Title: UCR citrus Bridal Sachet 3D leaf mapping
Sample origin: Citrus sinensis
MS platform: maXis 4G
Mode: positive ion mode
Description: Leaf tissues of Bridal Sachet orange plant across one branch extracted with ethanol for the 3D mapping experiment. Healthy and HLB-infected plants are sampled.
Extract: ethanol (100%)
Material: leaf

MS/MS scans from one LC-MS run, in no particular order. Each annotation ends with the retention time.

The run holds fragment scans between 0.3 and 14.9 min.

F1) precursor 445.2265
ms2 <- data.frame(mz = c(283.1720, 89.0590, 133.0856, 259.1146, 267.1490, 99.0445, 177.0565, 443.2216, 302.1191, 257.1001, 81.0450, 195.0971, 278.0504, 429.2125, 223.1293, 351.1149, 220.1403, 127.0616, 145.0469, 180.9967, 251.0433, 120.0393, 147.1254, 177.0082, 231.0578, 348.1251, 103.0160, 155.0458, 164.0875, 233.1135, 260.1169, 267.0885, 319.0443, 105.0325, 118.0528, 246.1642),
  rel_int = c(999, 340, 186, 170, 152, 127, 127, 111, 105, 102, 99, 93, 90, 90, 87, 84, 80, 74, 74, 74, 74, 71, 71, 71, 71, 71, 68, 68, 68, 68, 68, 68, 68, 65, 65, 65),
  label = c("C12H27O7+", "C4H9O2+", "C6H13O3+", NA, NA, "C5H7O2+", NA, NA, NA, NA, NA, NA, NA, NA, NA, NA, NA, NA, NA, "C4H5O8+", NA, NA, NA, NA, NA, NA, NA, NA, NA, NA, NA, NA, NA, "C7H5O+", NA, NA))
ID: Ion formula C18H37O12+; adduct and structure open. Another ion of the same compound would help confirm this. Estimated probability 0.95. Elutes at 1.44 min.

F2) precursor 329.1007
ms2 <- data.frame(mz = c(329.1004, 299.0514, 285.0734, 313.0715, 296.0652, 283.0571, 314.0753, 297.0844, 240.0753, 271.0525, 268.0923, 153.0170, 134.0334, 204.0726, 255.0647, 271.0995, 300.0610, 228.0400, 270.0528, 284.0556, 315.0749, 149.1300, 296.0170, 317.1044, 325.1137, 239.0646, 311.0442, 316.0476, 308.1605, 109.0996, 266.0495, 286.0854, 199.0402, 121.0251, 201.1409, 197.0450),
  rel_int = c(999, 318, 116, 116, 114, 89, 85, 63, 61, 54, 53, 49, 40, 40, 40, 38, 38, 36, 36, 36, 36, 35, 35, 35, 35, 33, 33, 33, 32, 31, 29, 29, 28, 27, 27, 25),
  label = c("C18H17O6+ precursor", "C16H11O6+ (C2H6 lost)", "C16H13O5+ (C2H4O lost)", "C17H13O6+ (CH4 lost)", NA, "C16H11O5+ (C2H6O lost)", NA, NA, NA, NA, NA, "C7H5O4+", NA, NA, "C15H11O4+ (C3H6O2 lost)", NA, NA, NA, NA, NA, NA, NA, NA, NA, NA, NA, NA, NA, NA, NA, NA, NA, "C12H7O3+", NA, NA, "C9H9O5+"))
ID: Ion C18H17O6+, likely [M+H]+ of C18H16O6; structure open. Estimated probability 0.97. Elutes at 4.09 min.
Chance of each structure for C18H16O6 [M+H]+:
- 2-(4-hydroxyphenyl)-6,7,8-trimethoxychromen-4-one, COc1cc2c(=O)cc(-c3ccc(O)cc3)oc2c(OC)c1OC (7%)
- 2-(2-hydroxyphenyl)-5,6,7-trimethoxychromen-4-one, COc1cc2oc(-c3ccccc3O)cc(=O)c2c(OC)c1OC (7%)
- 4'-Hydroxy-5,6,7-trimethoxyflavone, COc1cc2oc(-c3ccc(O)cc3)cc(=O)c2c(OC)c1OC (6%)
- not listed (80%)

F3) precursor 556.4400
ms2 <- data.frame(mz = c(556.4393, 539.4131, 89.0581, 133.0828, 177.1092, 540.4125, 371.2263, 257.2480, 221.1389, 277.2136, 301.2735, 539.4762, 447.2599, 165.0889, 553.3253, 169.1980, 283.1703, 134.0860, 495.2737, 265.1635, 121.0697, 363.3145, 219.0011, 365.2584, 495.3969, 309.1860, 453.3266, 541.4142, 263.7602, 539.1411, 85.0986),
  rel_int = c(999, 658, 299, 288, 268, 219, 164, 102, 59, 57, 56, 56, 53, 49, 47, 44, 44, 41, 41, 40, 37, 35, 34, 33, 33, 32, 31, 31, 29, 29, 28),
  label = c("C28H62NO9+ precursor", "C28H59O9+ (NH3 lost)", "C4H9O2+", NA, NA, "C27H58NO9+ (CH4 lost)", "C16H35O9+", "C16H33O2+", "C10H21O5+", "C18H29O2+", "C18H37O3+", NA, NA, "C10H13O2+", NA, NA, NA, NA, NA, "C12H25O6+", NA, NA, NA, NA, NA, NA, NA, NA, NA, NA, NA))
ID: Ion formula C28H62NO9+; adduct and structure open. Estimated probability 1.00. Elutes at 8.42 min.

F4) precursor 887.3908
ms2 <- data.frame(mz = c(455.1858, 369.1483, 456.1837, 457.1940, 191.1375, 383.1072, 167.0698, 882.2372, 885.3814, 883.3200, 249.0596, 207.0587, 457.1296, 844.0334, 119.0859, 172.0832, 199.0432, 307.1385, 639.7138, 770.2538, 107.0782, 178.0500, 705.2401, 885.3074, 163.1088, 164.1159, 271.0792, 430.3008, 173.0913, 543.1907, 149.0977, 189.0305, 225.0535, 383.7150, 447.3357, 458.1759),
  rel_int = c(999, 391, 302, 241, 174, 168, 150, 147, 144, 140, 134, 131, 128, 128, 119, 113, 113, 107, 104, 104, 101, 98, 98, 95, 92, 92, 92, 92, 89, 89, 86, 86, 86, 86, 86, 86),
  label = c(NA, NA, NA, NA, NA, NA, "C9H11O3+", NA, NA, NA, "C9H13O8+", NA, NA, NA, "C9H11+", NA, "C5H11O8+", "C13H23O8+", NA, NA, NA, NA, NA, NA, "C9H16NaO+", NA, NA, NA, NA, NA, NA, NA, NA, NA, NA, NA))
ID: Ion C40H64NaO20+, likely [2M+Na]+ of C20H32O10; structure open. Another ion of the same compound would help confirm this. Estimated probability 0.92. Elutes at 3.14 min.

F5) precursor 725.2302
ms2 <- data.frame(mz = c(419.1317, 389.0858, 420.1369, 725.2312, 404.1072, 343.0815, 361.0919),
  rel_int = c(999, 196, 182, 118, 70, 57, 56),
  label = c("C21H23O9+", "C19H17O9+", NA, "C33H41O18+ precursor", NA, "C18H15O7+", "C18H17O8+"))
ID: Ion C33H41O18+, likely [M+H]+ of C33H40O18; structure open. Class: Flavonoids. Estimated probability 0.96. Elutes at 4.09 min.
Chance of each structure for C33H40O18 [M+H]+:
- Natsudaidain 3-(4-O-3-hydroxy-3-methylglutaroylglucoside), COc1ccc(-c2oc3c(OC)c(OC)c(OC)c(OC)c3c(=O)c2OC2OC(CO)C(OC(=O)CC(C)(O)CC(=O)O)C(O)C2O)cc1OC (43%)
- COc1ccc(-c2oc3c(OC)c(OC)c(OC)c(OC)c3c(=O)c2OC2OC(COC(=O)CC(C)(O)CC(=O)O)C(O)C(O)C2O)cc1OC (36%)
- not listed (21%)

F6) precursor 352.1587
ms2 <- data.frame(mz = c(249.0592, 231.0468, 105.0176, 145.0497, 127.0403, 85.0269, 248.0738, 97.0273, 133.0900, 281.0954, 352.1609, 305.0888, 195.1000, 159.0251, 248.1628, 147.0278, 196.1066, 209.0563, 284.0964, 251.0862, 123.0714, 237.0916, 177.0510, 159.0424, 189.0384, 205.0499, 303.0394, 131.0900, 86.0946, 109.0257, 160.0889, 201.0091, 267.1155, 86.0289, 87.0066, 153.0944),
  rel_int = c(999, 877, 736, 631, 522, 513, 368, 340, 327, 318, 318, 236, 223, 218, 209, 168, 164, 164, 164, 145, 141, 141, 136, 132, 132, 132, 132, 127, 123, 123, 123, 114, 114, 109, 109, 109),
  label = c("C9H13O8+", NA, "C3H5O4+", "C6H9O4+", NA, "C4H5O2+", "C9H14NO7+", "C5H5O2+", NA, NA, "C14H26NO9+ precursor", NA, "C11H15O3+", NA, NA, "C5H7O5+", NA, NA, "C9H18NO9+ (C5H8 lost)", NA, NA, NA, NA, "C10H7O2+", "C7H9O6+", "C11H9O4+", NA, NA, NA, NA, NA, NA, NA, NA, "C3H3O3+", NA))
ID: Ion formula C14H26NO9+; adduct and structure open. Estimated probability 0.99. Elutes at 2.01 min.

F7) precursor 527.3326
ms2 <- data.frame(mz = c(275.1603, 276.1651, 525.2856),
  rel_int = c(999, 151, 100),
  label = c("C15H24NaO3+", NA, NA))
ID: Ion formula C30H48NaO6+; adduct and structure open. Estimated probability 0.95. Elutes at 7.13 min.

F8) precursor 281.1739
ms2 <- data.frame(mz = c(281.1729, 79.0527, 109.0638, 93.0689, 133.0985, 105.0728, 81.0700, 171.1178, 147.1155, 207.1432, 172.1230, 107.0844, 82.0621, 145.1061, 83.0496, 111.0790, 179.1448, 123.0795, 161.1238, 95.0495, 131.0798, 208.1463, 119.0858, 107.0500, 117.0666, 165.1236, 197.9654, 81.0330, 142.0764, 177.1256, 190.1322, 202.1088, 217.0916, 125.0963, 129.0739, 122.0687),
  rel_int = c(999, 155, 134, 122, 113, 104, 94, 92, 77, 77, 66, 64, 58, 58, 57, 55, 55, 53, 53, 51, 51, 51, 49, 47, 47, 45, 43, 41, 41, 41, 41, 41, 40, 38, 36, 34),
  label = c("C16H25O4+ precursor", "C6H7+", "C7H9O+", "C7H9+", NA, NA, "C6H9+", "C13H15+", "C11H15+", NA, NA, "C8H11+", NA, NA, "C5H7O+", "C7H11O+", NA, "C8H11O+", NA, "C6H7O+", NA, NA, "C9H11+", "C7H7O+", NA, NA, NA, "C5H5O+", NA, "C12H17O+", NA, NA, NA, "C8H13O+", NA, NA))
ID: Ion formula C16H25O4+; adduct and structure open. Estimated probability 0.96. Elutes at 4.46 min.
